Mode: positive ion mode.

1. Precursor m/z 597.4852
81.0704 (3), 87.0136 (2), 95.0855 (3), 97.0765 (4), 115.0868 (100, C5H11N2O+), 116.0706 (10, C5H10NO2+), 172.9888 (3), 208.8613 (3), 226.1808 (4, C13H24NO2+), 251.2939 (3), 312.8845 (3), 387.3370 (7), 405.3482 (22, C25H45N2O2+), 406.3302 (6, C25H44NO3+), 423.3572 (13, C25H47N2O3+), 579.4710 (8, C34H63N2O5+ loss of H2O), 597.4830 (32, C34H65N2O6+ precursor)
Call: C34H65N2O6+; most likely C34H64N2O6 as [M+H]+. No structure assigned. Class: Carboxylic acids and derivatives. It comes off at 5.6 min.

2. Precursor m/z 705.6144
81.0703 (2), 84.0808 (5, C5H10N+), 93.0953 (2), 95.0857 (3), 106.8938 (3), 115.0867 (100, C5H11N2O+), 116.0708 (9, C5H10NO2+), 129.1024 (15, C6H13N2O+), 387.3379 (8, C25H43N2O+), 391.3281 (3), 405.3479 (22, C25H45N2O2+), 406.3307 (8, C25H44NO3+), 423.3613 (11), 483.7057 (2), 705.6159 (36, C43H81N2O5+ precursor)
Call: C43H81N2O5+; most likely C43H80N2O5 as [M+H]+. No structure assigned. Class: Carboxylic acids and derivatives. It comes off at 13.7 min.
Possible structures for C43H80N2O5 [M+H]+ (probability): 19% CCCCCCCCC=CCCCCCCCC(=O)OC(CCCCCCCC=CCCCCCCCC)CC(=O)NC(CCCN)C(=O)O (in silico); 6% CCCCCCCCC=CCCCCCCCC(=O)OC(C=CCCCCCCCC)CCCCCCCCC(=O)NC(CCCN)C(=O)O; 75% none of these

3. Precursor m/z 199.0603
81.0336 (1), 95.0492 (21, C6H7O+), 106.9917 (2), 109.0284 (11, C6H5O2+ loss of C3H6O3), 111.0441 (4, C6H7O2+ loss of C3H4O3), 125.0026 (3), 139.0389 (100, C7H7O3+ loss of C2H4O2), 155.0705 (1), 157.0497 (4, C7H9O4+ loss of C2H2O), 158.0033 (1), 167.0339 (28, C8H7O4+ loss of CH4O), 199.0605 (3, C9H11O5+ precursor)
Call: C9H11O5+; most likely C9H10O5 as [M+H]+. No structure assigned. It comes off at 0.6 min.

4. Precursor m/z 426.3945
76.0396 (100, C2H6NO2+), 80.0616 (6), 81.0700 (33, C6H9+), 83.0816 (6), 83.0856 (32, C6H11+), 95.0855 (56, C7H11+), 97.1012 (29, C7H13+), 109.1011 (35, C8H13+), 111.1168 (18, C8H15+), 123.1167 (14, C9H15+), 125.1334 (8), 137.1323 (6, C10H17+), 151.0401 (6), 333.3512 (10, C24H45+ loss of C2H7NO3), 351.3623 (23, C24H47O+ loss of C2H5NO2), 369.3719 (9)
Call: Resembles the [M+H]+ spectrum of N-Stearoylglycine (CCCCCCCCCCCCCCCCCC(=O)NCC(=O)O, m/z 342.3003); the precursor differs by +C6H12. Likely C26H51NO3, observed as [M+H]+. The link is tentative. It comes off at 9.7 min.

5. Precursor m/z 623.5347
115.0866 (100, C5H11N2O+), 116.0707 (11, C5H10NO2+), 149.1561 (4), 318.9142 (5), 351.3000 (9, C21H39N2O2+), 369.3127 (9, C21H41N2O3+), 377.3155 (11, C23H41N2O2+), 395.3295 (7), 623.5432 (26, C37H71N2O5+ precursor)
Call: C37H71N2O5+; most likely C37H70N2O5 as [M+H]+. No structure assigned. Class: Carboxylic acids and derivatives. It comes off at 9.6 min.
Possible structures for C37H70N2O5 [M+H]+ (probability): 30% CCCCCCC=CCCCCCCCC(=O)OC(CCCCCCCC)CCCCCCC(=O)NC(CCCN)C(=O)O; 6% CCCCCCC=CCCCCCCCC(=O)OC(CCCCCCC)CCCCCCCC(=O)NC(CCCN)C(=O)O (in silico); 5% CCCCCCC=CCCCCCCCC(=O)OC(CCCCCCCCCCCCC)CC(=O)NC(CCCN)C(=O)O (in silico); 59% none of these

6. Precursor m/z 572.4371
83.0857 (13, C6H11+), 85.1014 (38, C6H13+), 87.0441 (6, C4H7O2+), 89.0598 (100, C4H9O2+), 116.0723 (7), 133.0857 (63, C6H13O3+), 141.1638 (9, C10H21+), 177.1123 (22, C8H17O4+), 397.1245 (6), 411.8713 (6), 518.2632 (7), 531.6807 (6), 555.4125 (11, C28H59O10+ loss of NH3)
Call: The ion is C28H62NO10+. Class: Organooxygen compounds. It comes off at 4.7 min.

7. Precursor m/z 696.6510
79.0545 (15, C6H7+), 81.0701 (38, C6H9+), 83.0857 (16, C6H11+), 85.1013 (13, C6H13+), 93.0700 (24, C7H9+), 95.0856 (43, C7H11+), 97.1012 (20, C7H13+), 107.0856 (17, C8H11+), 109.1013 (25, C8H13+), 111.1169 (10, C8H15+), 119.0855 (10, C9H11+), 121.1012 (23, C9H13+), 123.1168 (12, C9H15+), 133.1012 (10, C10H13+), 135.1168 (36, C10H15+), 145.1012 (14, C11H13+), 153.1274 (16, C10H17O+), 181.1224 (14, C11H17O2+), 307.2630 (18, C20H35O2+), 593.5659 (24, C42H73O+), 611.5760 (30, C42H75O2+ loss of CH11NO3), 629.5870 (100, C42H77O3+ loss of CH9NO2)
Call: C43H86NO5+; most likely C43H82O5 as [M+NH4]+. No structure assigned. It comes off at 12.1 min.

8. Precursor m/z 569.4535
109.1009 (5, C8H13+), 111.1487 (3), 115.0867 (100, C5H11N2O+), 116.0705 (8, C5H10NO2+), 136.8416 (3), 141.0655 (3), 182.8088 (3), 224.1647 (3), 265.2537 (5, C18H33O+), 316.1766 (3), 333.3268 (5, C22H41N2+), 361.3214 (5, C23H41N2O+), 379.3319 (31, C23H43N2O2+), 380.3167 (5, C23H42NO3+), 397.3426 (11, C23H45N2O3+), 448.5063 (3), 551.4384 (15), 569.4518 (27, C32H61N2O6+ precursor)
Call: C32H61N2O6+; most likely C32H60N2O6 as [M+H]+. No structure assigned. Class: Carboxylic acids and derivatives. It comes off at 5.8 min.

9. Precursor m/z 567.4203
81.0701 (30), 91.0543 (21, C7H7+), 93.0699 (55, C7H9+), 95.0856 (28, C7H11+), 105.0699 (46, C8H9+), 107.0855 (47, C8H11+), 109.1011 (25, C8H13+), 119.0855 (100, C9H11+), 121.1012 (35, C9H13+), 131.0856 (34, C10H11+), 133.1012 (68, C10H13+), 143.0855 (23, C11H11+), 145.1013 (85, C11H13+), 147.1172 (23, C11H15+), 157.1009 (46, C12H13+), 159.1165 (47, C12H15+), 169.1012 (20, C13H13+), 171.1169 (30, C13H15+), 173.1329 (28, C13H17+), 183.1167 (21, C14H15+), 197.1320 (27, C15H17+), 209.1324 (33, C16H17+)
Call: Level 3: related to the [M+H]+ ion of Zeaxanthin, CC(C=CC=C(C)C=CC1=C(C)CC(O)CC1(C)C)=CC=CC=C(C)C=CC=C(C)C=CC1=C(C)CC(O)CC1(C)C, with -H2 (-2.0157 Da). So [M+H]+ of C40H54O2. Probably two fewer hydrogens (one more ring or double bond); the site is not known. The link is tentative. It comes off at 6.9 min.

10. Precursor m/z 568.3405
86.0966 (25, C5H12N+), 104.1070 (83, C5H14NO+), 124.9999 (9, C2H6O4P+), 131.1119 (2), 184.0734 (100, C5H15NO4P+), 189.8489 (2), 193.9308 (2), 228.8540 (3), 423.4307 (2), 550.3322 (6, C30H49NO6P+ loss of H2O), 568.3368 (13, C30H51NO7P+ precursor)
Call: lysophosphatidylcholine; LPC 22:6; C30H50NO7P; [M+H]+. It comes off at 4.7 min.

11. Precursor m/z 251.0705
76.9986 (3), 80.0662 (3), 105.0333 (3), 110.9048 (3), 133.0647 (17), 145.0286 (5, C9H5O2+), 152.0617 (4), 165.0705 (4), 167.0856 (88, C13H11+ loss of C3O3), 177.0700 (11, C14H9+ loss of C2H2O3), 178.0774 (15, C14H10+•), 179.0850 (14, C14H11+ loss of C2O3), 194.0716 (5), 195.0804 (76, C14H11O+ loss of C2O2), 205.0647 (13, C15H9O+ loss of CH2O2), 223.0755 (100, C15H11O2+ loss of CO), 233.0591 (20, C16H9O2+ loss of H2O), 251.0705 (16, C16H11O3+ precursor)
Call: The ion is C16H11O3+. It comes off at 5.0 min.

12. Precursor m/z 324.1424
81.0702 (14, C6H9+), 83.0118 (2), 95.0857 (3), 115.0391 (12, C5H7O3+), 123.1169 (59, C9H15+), 133.0504 (3), 133.1076 (2), 155.0315 (100, C5H8NaO4+), 277.1411 (73), 279.1199 (5, C13H20NaO5+ loss of CH3NO), 319.0347 (2), 324.1418 (39, C14H23NNaO6+ precursor)
Call: C14H23NNaO6+; most likely C14H23NO6 as [M+Na]+. No structure assigned. Class: Fatty Acyls. It comes off at 4.5 min.

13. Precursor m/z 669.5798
91.8685 (7), 112.0760 (7, C6H10NO+), 115.0867 (100, C5H11N2O+), 116.0712 (17, C5H10NO2+), 159.0774 (19, C6H11N2O3+), 289.2501 (6, C15H33N2O3+), 306.2809 (9, C20H36NO+), 334.3110 (13, C22H40NO+), 351.3015 (16, C21H39N2O2+), 352.3235 (11), 369.3124 (26, C21H41N2O3+), 379.3356 (8), 382.0789 (6), 387.3247 (8), 397.3418 (34, C23H45N2O3+), 415.3544 (22, C23H47N2O4+), 422.3538 (6), 504.9859 (7), 528.1398 (8), 633.5605 (29), 651.5659 (27, C39H75N2O5+ loss of H2O), 669.5819 (36, C39H77N2O6+ precursor)
Call: C39H77N2O6+; most likely C39H76N2O6 as [M+H]+. No structure assigned. It comes off at 10.3 min.

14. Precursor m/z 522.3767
86.0964 (9), 91.0546 (2, C7H7+), 100.1122 (3, C6H14N+), 103.9653 (2), 104.1071 (39), 105.0701 (3, C8H9+), 125.0000 (5), 144.1020 (4, C7H14NO2+), 184.0735 (45), 214.0525 (2), 236.1489 (14, C10H22NO5+), 244.0936 (2), 309.0739 (2), 321.8485 (2), 380.4661 (2), 504.3551 (4), 522.3792 (100, C30H52NO6+ precursor)
Call: lyso-DGTS or lyso-DGTA betaine lipid; LDGTS 20:4; C30H51NO6; [M+H]+. It comes off at 5.0 min.

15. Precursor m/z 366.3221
85.1014 (19, C6H13+), 89.0598 (100), 90.9534 (3), 97.1014 (4, C7H13+), 107.0705 (6, C4H11O3+), 133.0860 (42), 141.9548 (4), 151.0963 (7, C6H15O4+), 177.1121 (9), 195.1228 (37, C8H19O5+), 243.2328 (4), 309.1555 (3), 326.3575 (3), 349.2947 (45, C19H41O5+ loss of NH3)
Call: C19H44NO5+; most likely C19H40O5 as [M+NH4]+. No structure assigned. Class: Organooxygen compounds. It comes off at 5.4 min.
Possible structures for C19H40O5 [M+NH4]+ (probability): 49% 2-[2-[2-(2-undecoxyethoxy)ethoxy]ethoxy]ethanol, CCCCCCCCCCCOCCOCCOCCOCCO; 51% none of these

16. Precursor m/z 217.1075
80.9482 (3), 83.0493 (14, C5H7O+), 83.0858 (2), 85.0650 (2), 87.0444 (2), 89.0234 (2), 89.0598 (11, C4H9O2+), 101.0597 (13, C5H9O2+), 111.0441 (70, C6H7O2+), 113.0597 (2), 127.0755 (5, C7H11O2+ loss of C3H6O3), 129.0547 (16, C6H9O3+ loss of C4H8O2), 147.0646 (1), 155.0703 (100, C8H11O3+ loss of C2H6O2), 173.0809 (96, C8H13O4+ loss of C2H4O), 199.0968 (9, C10H15O4+ loss of H2O), 217.1071 (77, C10H17O5+ precursor)
Call: The ion is C10H17O5+. It comes off at 2.6 min.

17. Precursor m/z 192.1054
85.0287 (2), 87.0265 (7, C4H7S+), 100.0246 (2), 105.0370 (2), 110.0089 (2), 119.0492 (8), 128.0193 (12), 133.0318 (100, C5H9O2S+ loss of C3H9N), 146.0295 (2), 174.0139 (2), 174.1491 (1), 174.9981 (1), 192.1053 (21, C8H18NO2S+ precursor)
Call: The ion is C8H18NO2S+. It comes off at 0.4 min.
Possible structures for C8H18NO2S [M]+ (probability): 30% [(1S)-1-carboxy-3-methylsulfanylpropyl]-trimethylazanium, CSCCC(C(=O)O)[N+](C)(C)C; 70% none of these

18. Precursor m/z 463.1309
82.9739 (4), 91.0573 (15, C4H11S+), 149.0450 (8), 154.9543 (2), 167.0555 (17), 217.9800 (3), 223.0637 (60), 225.0430 (63), 227.0218 (11), 266.9983 (5), 281.0509 (10), 283.0306 (15), 285.0084 (15), 297.0828 (6), 299.0617 (100, C16H9F2N2O2+), 355.0702 (15), 359.0293 (4)
Call: The ion is C23H22F3N2O3S+. It comes off at 6.4 min.

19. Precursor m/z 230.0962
84.9600 (3), 100.0215 (3), 100.0758 (5, C5H10NO+), 125.0278 (1), 127.0324 (100, C5H7N2S+), 165.8042 (1), 174.1127 (2), 186.1060 (56, C8H16N3S+ loss of CO2), 224.9329 (2), 230.0961 (23, C9H16N3O2S+ precursor)
Call: The ion is C9H16N3O2S+. Class: Carboxylic acids and derivatives. It comes off at 0.4 min.

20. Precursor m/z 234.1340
83.0494 (4), 89.0599 (5, C4H9O2+), 101.0597 (4, C5H9O2+), 111.0441 (21, C6H7O2+), 129.0546 (6, C6H9O3+), 155.0703 (36, C8H11O3+ loss of C2H9NO2), 173.0809 (48, C8H13O4+ loss of C2H7NO), 199.0963 (9, C10H15O4+ loss of H2O + NH3), 217.1073 (100, C10H17O5+ loss of NH3)
Call: The ion is C10H20NO5+. It comes off at 2.6 min.

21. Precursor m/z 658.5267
81.0701 (12, C6H9+), 82.0288 (6, C4H4NO+), 95.0856 (16, C7H11+), 97.1013 (13, C7H13+), 100.0393 (100, C4H6NO2+), 109.1013 (12, C8H13+), 118.0498 (50, C4H8NO3+), 123.1167 (9, C9H15+), 130.0501 (10, C5H8NO3+), 265.2164 (7, C17H29O2+), 292.2269 (6, C18H30NO2+), 293.2104 (9, C18H29O3+), 310.2386 (26, C18H32NO3+), 311.2212 (7, C18H31O4+), 312.2897 (10, C19H38NO2+), 328.2480 (13, C18H34NO4+), 346.2596 (9, C18H36NO5+), 364.2700 (6, C18H38NO6+), 424.3060 (7), 622.5027 (9, C37H68NO6+ loss of 2 H2O), 640.5138 (18, C37H70NO7+ loss of H2O), 658.5218 (10, C37H72NO8+ precursor)
Call: C37H72NO8+; most likely C37H71NO8 as [M+H]+. No structure assigned. It comes off at 9.7 min.

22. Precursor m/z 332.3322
91.0543 (43, C7H7+), 113.0172 (1), 119.9959 (1), 126.1650 (1), 149.0598 (4), 195.9708 (5), 240.2688 (27, C16H34N+ loss of C7H8), 332.3316 (100, C23H42N+ precursor)
Call: Benzyl-dimethyl-tetradecylammonium, CCCCCCCCCCCCCC[N+](C)(C)Cc1ccccc1 or a close isomer (C23H42N, [M]+). Class: Benzene and substituted derivatives. It comes off at 5.5 min.
Possible structures for C23H42N [M]+ (probability): 98% Benzyl-dimethyl-tetradecylammonium, CCCCCCCCCCCCCC[N+](C)(C)Cc1ccccc1; 2% none of these

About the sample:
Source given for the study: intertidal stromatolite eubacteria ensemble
Mass spectrometer: Q Exactive
Preparation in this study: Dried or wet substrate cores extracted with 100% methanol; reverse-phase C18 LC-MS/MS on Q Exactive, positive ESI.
Material: stromatolite substrate core
Setting: Middle of pool
Core depth: bottom
Method: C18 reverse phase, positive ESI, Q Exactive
Time: day 1
Extract: methanol (100%)
Title: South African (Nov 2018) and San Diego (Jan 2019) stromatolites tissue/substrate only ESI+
